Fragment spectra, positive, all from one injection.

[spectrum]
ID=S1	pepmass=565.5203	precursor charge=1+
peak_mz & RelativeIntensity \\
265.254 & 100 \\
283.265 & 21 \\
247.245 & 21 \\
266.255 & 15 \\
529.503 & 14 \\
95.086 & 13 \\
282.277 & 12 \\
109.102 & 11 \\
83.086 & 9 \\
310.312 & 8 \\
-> Ion formula C36H69O4+; adduct and structure open. RT 438 s.
Peaks: m/z 283.265 C18H35O2+; m/z 265.254 C18H33O+; m/z 109.102 C8H13+; m/z 95.086 C7H11+; m/z 83.086 C6H11+

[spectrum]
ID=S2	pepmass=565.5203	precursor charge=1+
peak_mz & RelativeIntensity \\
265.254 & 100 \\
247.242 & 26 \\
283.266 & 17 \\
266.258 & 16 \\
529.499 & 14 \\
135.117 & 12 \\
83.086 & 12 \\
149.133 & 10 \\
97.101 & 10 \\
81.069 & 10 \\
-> Ion formula C36H69O4+; adduct and structure open. RT 441 s.
Peaks: m/z 529.499 C36H65O2+ (2 H2O lost); m/z 265.254 C18H33O+; m/z 247.242 C18H31+; m/z 149.133 C11H17+; m/z 135.117 C10H15+; m/z 97.101 C7H13+; m/z 83.086 C6H11+

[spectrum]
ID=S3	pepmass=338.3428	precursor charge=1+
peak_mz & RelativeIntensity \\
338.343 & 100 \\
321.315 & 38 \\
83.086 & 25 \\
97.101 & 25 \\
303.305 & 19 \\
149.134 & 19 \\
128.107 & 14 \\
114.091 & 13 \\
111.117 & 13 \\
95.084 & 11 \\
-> Likely formula C22H43NO ([M+H]+, ion C22H44NO+). RT 488 s.
Peaks: m/z 338.343 precursor; m/z 321.315 C22H41O+ (NH3 lost); m/z 303.305 C22H39+ (H2O + NH3 lost); m/z 149.134 C11H17+; m/z 128.107 C7H14NO+; m/z 114.091 C6H12NO+; m/z 111.117 C8H15+; m/z 97.101 C7H13+; m/z 83.086 C6H11+

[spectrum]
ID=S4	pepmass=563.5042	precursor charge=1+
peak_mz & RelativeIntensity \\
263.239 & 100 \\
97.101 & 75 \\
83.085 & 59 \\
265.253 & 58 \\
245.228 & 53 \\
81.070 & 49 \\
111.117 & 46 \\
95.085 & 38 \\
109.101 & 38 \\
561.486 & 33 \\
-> Ion formula C36H67O4+; adduct and structure open. RT 515 s.
Peaks: m/z 265.253 C18H33O+; m/z 263.239 C18H31O+; m/z 245.228 C18H29+; m/z 111.117 C8H15+; m/z 109.101 C8H13+; m/z 97.101 C7H13+; m/z 95.085 C7H11+; m/z 83.085 C6H11+; m/z 81.070 C6H9+

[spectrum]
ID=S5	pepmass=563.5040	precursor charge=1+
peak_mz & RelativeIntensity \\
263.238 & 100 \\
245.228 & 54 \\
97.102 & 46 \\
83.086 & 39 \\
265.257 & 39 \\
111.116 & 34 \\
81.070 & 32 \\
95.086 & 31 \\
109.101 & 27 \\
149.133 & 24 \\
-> Ion formula C36H67O4+; adduct and structure open. Class: Fatty Acyls. RT 517 s.
Peaks: m/z 263.238 C18H31O+; m/z 245.228 C18H29+; m/z 149.133 C11H17+; m/z 111.116 C8H15+; m/z 109.101 C8H13+; m/z 97.102 C7H13+; m/z 95.086 C7H11+; m/z 83.086 C6H11+; m/z 81.070 C6H9+

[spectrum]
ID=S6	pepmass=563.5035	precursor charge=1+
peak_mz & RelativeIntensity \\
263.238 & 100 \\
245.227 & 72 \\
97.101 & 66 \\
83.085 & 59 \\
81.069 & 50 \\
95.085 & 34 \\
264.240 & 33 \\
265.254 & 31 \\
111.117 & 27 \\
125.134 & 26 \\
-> Ion formula C36H67O4+; adduct and structure open. Class: Fatty Acyls. RT 517 s.
Peaks: m/z 265.254 C18H33O+; m/z 263.238 C18H31O+; m/z 245.227 C18H29+; m/z 125.134 C9H17+; m/z 111.117 C8H15+; m/z 97.101 C7H13+; m/z 95.085 C7H11+; m/z 83.085 C6H11+; m/z 81.069 C6H9+

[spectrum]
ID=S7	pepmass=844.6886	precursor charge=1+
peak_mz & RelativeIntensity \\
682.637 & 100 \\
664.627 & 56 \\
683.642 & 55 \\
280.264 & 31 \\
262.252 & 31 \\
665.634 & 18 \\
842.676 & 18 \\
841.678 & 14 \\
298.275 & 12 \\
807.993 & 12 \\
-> Likely formula C48H93NO10 ([M+H]+, ion C48H94NO10+). Class: Sphingolipids. RT 519 s.
Peaks: m/z 682.637 C42H84NO5+; m/z 664.627 C42H82NO4+; m/z 298.275 C18H36NO2+; m/z 280.264 C18H34NO+

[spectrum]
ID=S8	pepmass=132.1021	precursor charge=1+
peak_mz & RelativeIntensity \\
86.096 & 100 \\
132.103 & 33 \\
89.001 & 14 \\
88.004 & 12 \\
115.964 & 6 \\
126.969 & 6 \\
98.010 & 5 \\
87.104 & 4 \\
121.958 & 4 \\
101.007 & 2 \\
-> Likely formula C6H13NO2 ([M+H]+, ion C6H14NO2+). Class: Carboxylic acids and derivatives. RT 525 s.
Peaks: m/z 132.103 precursor; m/z 86.096 C5H12N+ (CH2O2 lost)
Ranked candidates for C6H13NO2 [M+H]+: Leucine, CC(C)CC(N)C(=O)O (13%); Isoleucine, CCC(C)C(N)C(=O)O (6%); Norleucine, CCCCC(N)C(=O)O (4%); other (77%)

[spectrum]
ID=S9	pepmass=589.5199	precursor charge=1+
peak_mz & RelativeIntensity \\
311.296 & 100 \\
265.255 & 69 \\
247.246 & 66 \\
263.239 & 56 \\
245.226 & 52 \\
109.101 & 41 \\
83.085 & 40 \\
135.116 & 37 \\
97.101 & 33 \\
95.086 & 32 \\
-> Ion formula C38H69O4+; adduct and structure open. RT 538 s.
Peaks: m/z 311.296 C20H39O2+; m/z 263.239 C18H31O+; m/z 245.226 C18H29+; m/z 135.116 C10H15+; m/z 109.101 C8H13+; m/z 97.101 C7H13+; m/z 95.086 C7H11+; m/z 83.085 C6H11+

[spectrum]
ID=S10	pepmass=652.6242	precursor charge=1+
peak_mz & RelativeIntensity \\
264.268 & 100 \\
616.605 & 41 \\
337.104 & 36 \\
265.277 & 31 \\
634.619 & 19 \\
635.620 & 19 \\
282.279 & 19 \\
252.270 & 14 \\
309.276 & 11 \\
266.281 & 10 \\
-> Likely formula C41H81NO4 ([M+H]+, ion C41H82NO4+). Class: Sphingolipids. RT 539 s.
Peaks: m/z 616.605 C41H78NO2+ (2 H2O lost); m/z 282.279 C18H36NO+; m/z 264.268 C18H34N+

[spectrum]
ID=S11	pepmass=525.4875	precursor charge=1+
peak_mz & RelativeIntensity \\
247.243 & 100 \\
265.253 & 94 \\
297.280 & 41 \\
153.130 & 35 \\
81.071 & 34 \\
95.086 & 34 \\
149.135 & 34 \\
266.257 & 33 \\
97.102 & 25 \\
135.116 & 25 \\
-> Ion formula C33H65O4+; adduct and structure open. RT 540 s.
Peaks: m/z 297.280 C19H37O2+; m/z 265.253 C18H33O+; m/z 247.243 C18H31+; m/z 135.116 C10H15+; m/z 97.102 C7H13+; m/z 95.086 C7H11+; m/z 81.071 C6H9+

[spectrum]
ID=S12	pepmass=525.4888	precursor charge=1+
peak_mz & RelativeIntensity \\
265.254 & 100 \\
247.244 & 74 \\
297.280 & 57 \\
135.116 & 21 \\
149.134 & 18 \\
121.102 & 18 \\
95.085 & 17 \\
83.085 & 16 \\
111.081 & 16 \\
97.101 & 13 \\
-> Ion formula C33H65O4+; adduct and structure open. Class: Fatty Acyls. RT 542 s.
Peaks: m/z 297.280 C19H37O2+; m/z 265.254 C18H33O+; m/z 149.134 C11H17+; m/z 121.102 C9H13+; m/z 111.081 C7H11O+; m/z 97.101 C7H13+; m/z 95.085 C7H11+; m/z 83.085 C6H11+

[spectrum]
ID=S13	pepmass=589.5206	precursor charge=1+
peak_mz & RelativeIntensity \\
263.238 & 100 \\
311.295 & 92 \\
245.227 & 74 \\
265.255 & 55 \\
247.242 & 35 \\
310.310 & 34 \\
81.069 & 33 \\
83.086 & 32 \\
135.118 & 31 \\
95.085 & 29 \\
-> Ion formula C38H69O4+; adduct and structure open. RT 544 s.
Peaks: m/z 311.295 C20H39O2+; m/z 263.238 C18H31O+; m/z 247.242 C18H31+; m/z 245.227 C18H29+; m/z 95.085 C7H11+; m/z 83.086 C6H11+; m/z 81.069 C6H9+

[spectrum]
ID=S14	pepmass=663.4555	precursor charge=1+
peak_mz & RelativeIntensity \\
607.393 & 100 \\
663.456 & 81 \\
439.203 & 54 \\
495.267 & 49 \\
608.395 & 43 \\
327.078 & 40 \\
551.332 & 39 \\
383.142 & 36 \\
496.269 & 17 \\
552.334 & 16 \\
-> Neutral formula C42H63O4P ([M+H]+); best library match Tris(2,4-di-tert-butylphenyl)phosphate, SMILES CC(C)(C)c1ccc(OP(=O)(Oc2ccc(C(C)(C)C)cc2C(C)(C)C)Oc2ccc(C(C)(C)C)cc2C(C)(C)C)c(C(C)(C)C)c1. RT 545 s.
Peaks: m/z 663.456 precursor; m/z 607.393 C38H56O4P+ (C4H8 lost); m/z 551.332 C34H48O4P+; m/z 495.267 C30H40O4P+; m/z 439.203 C26H32O4P+; m/z 383.142 C22H24O4P+; m/z 327.078 C18H16O4P+

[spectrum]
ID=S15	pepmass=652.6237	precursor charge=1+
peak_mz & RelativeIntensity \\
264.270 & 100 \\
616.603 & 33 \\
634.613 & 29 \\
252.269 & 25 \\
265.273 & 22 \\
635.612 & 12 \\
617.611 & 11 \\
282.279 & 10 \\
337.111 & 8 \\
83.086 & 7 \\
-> Likely formula C41H81NO4 ([M+H]+, ion C41H82NO4+). Class: Sphingolipids. RT 549 s.
Peaks: m/z 634.613 C41H80NO3+ (H2O lost); m/z 616.603 C41H78NO2+ (2 H2O lost); m/z 282.279 C18H36NO+; m/z 264.270 C18H34N+; m/z 252.269 C17H34N+; m/z 83.086 C6H11+

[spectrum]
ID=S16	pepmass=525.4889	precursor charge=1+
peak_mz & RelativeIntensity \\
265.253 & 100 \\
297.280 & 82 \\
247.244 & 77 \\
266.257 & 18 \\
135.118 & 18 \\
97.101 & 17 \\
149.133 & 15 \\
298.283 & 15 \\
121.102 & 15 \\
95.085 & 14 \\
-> Ion formula C33H65O4+; adduct and structure open. RT 550 s.
Peaks: m/z 297.280 C19H37O2+; m/z 265.253 C18H33O+; m/z 247.244 C18H31+; m/z 149.133 C11H17+; m/z 135.118 C10H15+; m/z 121.102 C9H13+; m/z 97.101 C7H13+; m/z 95.085 C7H11+

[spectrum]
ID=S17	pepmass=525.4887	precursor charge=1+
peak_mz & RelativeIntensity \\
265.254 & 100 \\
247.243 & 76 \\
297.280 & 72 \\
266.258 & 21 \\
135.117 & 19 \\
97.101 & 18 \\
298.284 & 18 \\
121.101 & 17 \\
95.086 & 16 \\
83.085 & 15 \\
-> Ion formula C33H65O4+; adduct and structure open. RT 551 s.
Peaks: m/z 297.280 C19H37O2+; m/z 265.254 C18H33O+; m/z 247.243 C18H31+; m/z 135.117 C10H15+; m/z 121.101 C9H13+; m/z 97.101 C7H13+; m/z 95.086 C7H11+; m/z 83.085 C6H11+

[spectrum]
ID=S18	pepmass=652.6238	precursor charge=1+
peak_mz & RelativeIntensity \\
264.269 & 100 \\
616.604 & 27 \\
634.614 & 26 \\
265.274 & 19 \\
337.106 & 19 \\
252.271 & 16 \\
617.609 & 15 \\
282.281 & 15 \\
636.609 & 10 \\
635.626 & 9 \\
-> Likely formula C41H81NO4 ([M+H]+, ion C41H82NO4+). RT 554 s.
Peaks: m/z 634.614 C41H80NO3+ (H2O lost); m/z 616.604 C41H78NO2+ (2 H2O lost); m/z 282.281 C18H36NO+; m/z 264.269 C18H34N+

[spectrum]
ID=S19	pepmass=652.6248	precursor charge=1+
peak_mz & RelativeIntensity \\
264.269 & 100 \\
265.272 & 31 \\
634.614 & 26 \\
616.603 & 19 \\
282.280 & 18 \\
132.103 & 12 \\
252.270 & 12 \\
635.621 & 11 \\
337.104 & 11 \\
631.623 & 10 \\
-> Likely formula C41H81NO4 ([M+H]+, ion C41H82NO4+). RT 556 s.
Peaks: m/z 634.614 C41H80NO3+ (H2O lost); m/z 616.603 C41H78NO2+ (2 H2O lost); m/z 282.280 C18H36NO+; m/z 264.269 C18H34N+; m/z 252.270 C17H34N+

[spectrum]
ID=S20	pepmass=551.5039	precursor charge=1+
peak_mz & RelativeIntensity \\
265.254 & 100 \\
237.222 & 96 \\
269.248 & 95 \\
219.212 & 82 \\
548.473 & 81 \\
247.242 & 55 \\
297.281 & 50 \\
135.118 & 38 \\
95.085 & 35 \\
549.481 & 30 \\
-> Ion formula C35H67O4+; adduct and structure open. RT 557 s.
Peaks: m/z 297.281 C19H37O2+; m/z 269.248 C17H33O2+; m/z 265.254 C18H33O+; m/z 247.242 C18H31+; m/z 237.222 C16H29O+; m/z 219.212 C16H27+; m/z 135.118 C10H15+; m/z 95.085 C7H11+

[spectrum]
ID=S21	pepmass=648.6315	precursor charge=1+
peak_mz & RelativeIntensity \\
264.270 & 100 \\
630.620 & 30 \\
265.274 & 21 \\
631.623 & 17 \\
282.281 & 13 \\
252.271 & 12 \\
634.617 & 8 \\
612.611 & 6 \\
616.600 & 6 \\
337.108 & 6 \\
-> Lipid: Cer 18:1;O2/24:1 (C42H81NO3, [M+H]+). RT 558 s.
Peaks: m/z 634.617 C41H80NO3+ (CH2 lost); m/z 630.620 C42H80NO2+ (H2O lost); m/z 612.611 C42H78NO+ (2 H2O lost); m/z 282.281 C18H36NO+; m/z 264.270 C18H34N+

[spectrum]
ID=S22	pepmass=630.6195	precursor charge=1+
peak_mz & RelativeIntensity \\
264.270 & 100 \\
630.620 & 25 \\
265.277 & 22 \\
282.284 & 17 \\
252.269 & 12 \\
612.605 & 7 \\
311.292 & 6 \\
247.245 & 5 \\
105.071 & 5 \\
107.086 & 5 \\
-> Ion formula C42H80NO2+; adduct and structure open. This ion alone may not settle the call. RT 563 s.
Peaks: m/z 630.620 precursor; m/z 264.270 C18H34N+; m/z 252.269 C17H34N+; m/z 107.086 C8H11+

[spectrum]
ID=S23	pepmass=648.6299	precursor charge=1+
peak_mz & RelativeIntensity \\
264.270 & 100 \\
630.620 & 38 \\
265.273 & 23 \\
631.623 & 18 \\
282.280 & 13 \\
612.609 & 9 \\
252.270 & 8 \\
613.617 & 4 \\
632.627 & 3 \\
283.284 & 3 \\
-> Level 3: Cer 18:1;O2/24:1 | C42H81NO3 | [M+H]+. RT 563 s.
Peaks: m/z 630.620 C42H80NO2+ (H2O lost); m/z 612.609 C42H78NO+ (2 H2O lost); m/z 282.280 C18H36NO+; m/z 264.270 C18H34N+; m/z 252.270 C17H34N+

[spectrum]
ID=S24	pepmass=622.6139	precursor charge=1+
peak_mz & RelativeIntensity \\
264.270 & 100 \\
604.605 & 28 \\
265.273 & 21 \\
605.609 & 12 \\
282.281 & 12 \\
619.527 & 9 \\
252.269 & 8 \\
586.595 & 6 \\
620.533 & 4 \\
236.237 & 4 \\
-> ceramide; Cer 18:1;O2/22:0; C40H79NO3; [M+H]+. RT 563 s.
Peaks: m/z 604.605 C40H78NO2+ (H2O lost); m/z 586.595 C40H76NO+ (2 H2O lost); m/z 264.270 C18H34N+; m/z 252.269 C17H34N+

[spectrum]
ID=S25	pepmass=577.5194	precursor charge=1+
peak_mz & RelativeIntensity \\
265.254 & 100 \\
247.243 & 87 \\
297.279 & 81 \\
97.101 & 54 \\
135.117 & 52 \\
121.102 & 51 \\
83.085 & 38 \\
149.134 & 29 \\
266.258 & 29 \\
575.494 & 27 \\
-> Ion formula C37H69O4+; adduct and structure open. RT 564 s.
Peaks: m/z 297.279 C19H37O2+; m/z 265.254 C18H33O+; m/z 247.243 C18H31+; m/z 149.134 C11H17+; m/z 135.117 C10H15+; m/z 121.102 C9H13+; m/z 97.101 C7H13+; m/z 83.085 C6H11+

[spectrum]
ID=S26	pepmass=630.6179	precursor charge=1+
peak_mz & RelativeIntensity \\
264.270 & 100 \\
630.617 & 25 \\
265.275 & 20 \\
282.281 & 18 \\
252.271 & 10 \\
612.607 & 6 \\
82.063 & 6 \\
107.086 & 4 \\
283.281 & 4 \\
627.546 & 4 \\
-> Best ion formula, uncertain: C42H80NO2+. This ion alone may not settle the call. RT 565 s.
Peaks: m/z 630.617 precursor; m/z 612.607 C42H78NO+ (H2O lost); m/z 264.270 C18H34N+; m/z 107.086 C8H11+

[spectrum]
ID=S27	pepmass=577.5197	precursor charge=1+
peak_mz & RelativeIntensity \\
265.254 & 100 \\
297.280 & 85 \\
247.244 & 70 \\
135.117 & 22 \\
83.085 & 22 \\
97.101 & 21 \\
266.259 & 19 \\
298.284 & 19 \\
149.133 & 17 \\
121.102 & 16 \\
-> Ion formula C37H69O4+; adduct and structure open. RT 565 s.
Peaks: m/z 297.280 C19H37O2+; m/z 265.254 C18H33O+; m/z 149.133 C11H17+; m/z 135.117 C10H15+; m/z 121.102 C9H13+; m/z 97.101 C7H13+; m/z 83.085 C6H11+

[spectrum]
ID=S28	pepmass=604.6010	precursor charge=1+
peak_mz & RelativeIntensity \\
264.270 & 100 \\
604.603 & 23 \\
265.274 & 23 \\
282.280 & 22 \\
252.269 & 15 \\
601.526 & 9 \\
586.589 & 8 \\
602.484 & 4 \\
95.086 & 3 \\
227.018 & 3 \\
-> Ion formula C40H78NO2+; adduct and structure open. RT 565 s.
Peaks: m/z 604.603 precursor; m/z 282.280 C18H36NO+; m/z 264.270 C18H34N+; m/z 252.269 C17H34N+

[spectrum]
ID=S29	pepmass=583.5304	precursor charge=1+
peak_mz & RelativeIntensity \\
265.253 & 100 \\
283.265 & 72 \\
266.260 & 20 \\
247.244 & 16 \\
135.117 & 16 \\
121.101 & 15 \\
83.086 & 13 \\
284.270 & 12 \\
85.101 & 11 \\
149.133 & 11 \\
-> Likely formula C36H70O5 ([M+H]+, ion C36H71O5+). RT 569 s.
Peaks: m/z 265.253 C18H33O+; m/z 149.133 C11H17+; m/z 135.117 C10H15+; m/z 121.101 C9H13+; m/z 85.101 C6H13+; m/z 83.086 C6H11+
Ranked candidates for C36H70O5 [M+H]+: 12-(12-hydroxyoctadecanoyloxy)octadecanoic acid, CCCCCCC(O)CCCCCCCCCCC(=O)OC(CCCCCC)CCCCCCCCCCC(=O)O (13%); 12-(7-hydroxyoctadecanoyloxy)octadecanoic acid, CCCCCCCCCCCC(O)CCCCCC(=O)OC(CCCCCC)CCCCCCCCCCC(=O)O (6%); other (81%)

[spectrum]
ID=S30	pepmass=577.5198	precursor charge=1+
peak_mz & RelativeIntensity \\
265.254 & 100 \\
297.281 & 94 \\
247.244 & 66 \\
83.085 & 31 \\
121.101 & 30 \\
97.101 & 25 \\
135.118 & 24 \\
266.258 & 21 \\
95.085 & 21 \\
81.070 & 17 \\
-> Ion formula C37H69O4+; adduct and structure open. RT 573 s.
Peaks: m/z 297.281 C19H37O2+; m/z 265.254 C18H33O+; m/z 135.118 C10H15+; m/z 121.101 C9H13+; m/z 97.101 C7H13+; m/z 95.085 C7H11+; m/z 83.085 C6H11+; m/z 81.070 C6H9+

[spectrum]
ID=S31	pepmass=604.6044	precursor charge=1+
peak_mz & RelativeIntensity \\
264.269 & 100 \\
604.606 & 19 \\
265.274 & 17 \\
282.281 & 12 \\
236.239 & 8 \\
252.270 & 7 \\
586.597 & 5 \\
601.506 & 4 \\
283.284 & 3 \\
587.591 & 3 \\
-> Lipid: Cer 18:1;O2/22:0 (C40H79NO3, [M+H-H2O]+). Double-bond positions are not determined. RT 573 s.
Peaks: m/z 604.606 precursor; m/z 282.281 C18H36NO+; m/z 264.269 C18H34N+; m/z 252.270 C17H34N+; m/z 236.239 C16H30N+

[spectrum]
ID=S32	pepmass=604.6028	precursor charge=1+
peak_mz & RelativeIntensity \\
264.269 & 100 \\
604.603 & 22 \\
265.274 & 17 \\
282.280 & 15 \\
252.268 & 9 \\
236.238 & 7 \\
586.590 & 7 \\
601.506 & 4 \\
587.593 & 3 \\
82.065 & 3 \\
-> Cer 18:1;O2/22:0, C40H79NO3, [M+H-H2O]+; ceramide by its class-specific fragments. RT 574 s.
Peaks: m/z 604.603 precursor; m/z 586.590 C40H76NO+ (H2O lost); m/z 282.280 C18H36NO+; m/z 264.269 C18H34N+; m/z 252.268 C17H34N+; m/z 236.238 C16H30N+

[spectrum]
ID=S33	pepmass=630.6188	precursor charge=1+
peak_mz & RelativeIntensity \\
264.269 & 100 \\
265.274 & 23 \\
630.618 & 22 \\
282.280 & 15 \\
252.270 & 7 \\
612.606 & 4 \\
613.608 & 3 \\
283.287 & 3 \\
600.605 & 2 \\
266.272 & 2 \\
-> Ion formula C42H80NO2+; adduct and structure open. RT 574 s.
Peaks: m/z 630.618 precursor; m/z 612.606 C42H78NO+ (H2O lost); m/z 282.280 C18H36NO+; m/z 264.269 C18H34N+; m/z 252.270 C17H34N+

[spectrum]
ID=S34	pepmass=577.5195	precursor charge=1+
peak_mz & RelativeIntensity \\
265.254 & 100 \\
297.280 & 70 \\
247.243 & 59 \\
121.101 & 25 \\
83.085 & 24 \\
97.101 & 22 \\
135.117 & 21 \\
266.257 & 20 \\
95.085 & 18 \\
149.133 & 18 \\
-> Ion formula C37H69O4+; adduct and structure open. RT 575 s.
Peaks: m/z 297.280 C19H37O2+; m/z 265.254 C18H33O+; m/z 247.243 C18H31+; m/z 149.133 C11H17+; m/z 135.117 C10H15+; m/z 121.101 C9H13+; m/z 97.101 C7H13+; m/z 95.085 C7H11+; m/z 83.085 C6H11+

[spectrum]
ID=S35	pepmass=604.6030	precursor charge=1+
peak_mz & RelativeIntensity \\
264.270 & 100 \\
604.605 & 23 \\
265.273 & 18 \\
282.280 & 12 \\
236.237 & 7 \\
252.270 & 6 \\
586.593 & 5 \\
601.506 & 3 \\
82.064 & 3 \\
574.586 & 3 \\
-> ceramide; Cer 18:1;O2/22:0; C40H79NO3; [M+H-H2O]+. RT 575 s.
Peaks: m/z 604.605 precursor; m/z 586.593 C40H76NO+ (H2O lost); m/z 282.280 C18H36NO+; m/z 264.270 C18H34N+; m/z 252.270 C17H34N+; m/z 236.237 C16H30N+

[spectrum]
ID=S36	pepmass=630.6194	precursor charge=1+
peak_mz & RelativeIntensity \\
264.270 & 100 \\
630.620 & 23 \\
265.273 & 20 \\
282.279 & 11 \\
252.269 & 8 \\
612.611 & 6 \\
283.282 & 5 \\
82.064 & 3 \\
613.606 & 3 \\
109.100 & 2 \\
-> Ion formula C42H80NO2+; adduct and structure open. RT 575 s.
Peaks: m/z 630.620 precursor; m/z 612.611 C42H78NO+ (H2O lost); m/z 282.279 C18H36NO+; m/z 264.270 C18H34N+; m/z 252.269 C17H34N+

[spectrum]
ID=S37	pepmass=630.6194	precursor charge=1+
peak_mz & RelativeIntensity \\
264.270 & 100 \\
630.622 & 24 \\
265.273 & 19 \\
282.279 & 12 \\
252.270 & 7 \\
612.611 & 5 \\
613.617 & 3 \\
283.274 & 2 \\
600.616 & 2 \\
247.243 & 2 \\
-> Ion formula C42H80NO2+; adduct and structure open. Class: Sphingolipids. RT 576 s.
Peaks: m/z 630.622 precursor; m/z 612.611 C42H78NO+ (H2O lost); m/z 282.279 C18H36NO+; m/z 264.270 C18H34N+; m/z 252.270 C17H34N+

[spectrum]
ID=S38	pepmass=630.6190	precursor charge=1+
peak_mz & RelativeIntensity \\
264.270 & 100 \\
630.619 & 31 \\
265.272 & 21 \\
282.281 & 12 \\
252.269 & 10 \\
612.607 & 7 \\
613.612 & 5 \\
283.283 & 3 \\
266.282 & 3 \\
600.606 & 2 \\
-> Ion formula C42H80NO2+; adduct and structure open. RT 577 s.
Peaks: m/z 630.619 precursor; m/z 612.607 C42H78NO+ (H2O lost); m/z 264.270 C18H34N+; m/z 252.269 C17H34N+

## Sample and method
Organism or sample type: Homo sapiens
Mass spectrometer: maXis
Preparation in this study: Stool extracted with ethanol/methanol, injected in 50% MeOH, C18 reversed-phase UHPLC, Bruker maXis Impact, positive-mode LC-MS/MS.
Sample: extract: ethanol extraction; recent antibiotic use: <6 months; material: stool; clinical group: rotavirus vaccine non-responder
Project: CMI - UVA Fecal Metabolomics 10.11.2018
